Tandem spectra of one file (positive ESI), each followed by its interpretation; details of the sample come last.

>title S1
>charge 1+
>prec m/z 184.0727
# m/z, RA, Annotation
60.0812, 112, C3H10N+
71.0731, 24, 
86.0965, 587, C5H12N+ (H3PO4 lost)
98.9844, 25, H4O4P+ (C5H11N lost)
104.1068, 15, 
124.9998, 395, C2H6O4P+ (C3H9N lost)
142.0734, 19, 
184.0732, 1000, C5H15NO4P+ precursor
-> Composition C5H15NO4P+; not identified further. Elutes at 371 s.

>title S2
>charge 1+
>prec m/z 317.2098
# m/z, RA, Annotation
57.0340, 567, C3H5O+
117.0698, 409, C9H9+
129.0697, 260, C10H9+
131.0856, 474, C10H11+
143.0854, 308, C11H11+
145.1011, 346, C11H13+
209.1325, 349, 
225.1635, 271, C17H21+ (C3H8O3 lost)
227.1430, 359, C16H19O+ (C4H10O2 lost)
243.1741, 381, C17H23O+ (C3H6O2 lost)
245.1536, 725, C16H21O2+ (C4H8O lost)
281.1905, 263, C20H25O+ (2 H2O lost)
299.2000, 619, C20H27O2+ (H2O lost)
317.2108, 1000, C20H29O3+ precursor
-> Composition C20H29O3+; not identified further. Elutes at 374 s.

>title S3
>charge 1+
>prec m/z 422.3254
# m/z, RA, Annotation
60.0812, 151, C3H10N+
67.0545, 119, C5H7+
69.0698, 79, C5H9+
81.0700, 163, C6H9+
85.0284, 1000, C4H5O2+
93.0697, 101, C7H9+
95.0857, 105, C7H11+
422.3259, 657, C25H44NO4+ precursor
-> Composition C25H44NO4+; not identified further. Elutes at 377 s.

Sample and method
Source given for the study: environmental samples
Acquired on: Q Exactive
Study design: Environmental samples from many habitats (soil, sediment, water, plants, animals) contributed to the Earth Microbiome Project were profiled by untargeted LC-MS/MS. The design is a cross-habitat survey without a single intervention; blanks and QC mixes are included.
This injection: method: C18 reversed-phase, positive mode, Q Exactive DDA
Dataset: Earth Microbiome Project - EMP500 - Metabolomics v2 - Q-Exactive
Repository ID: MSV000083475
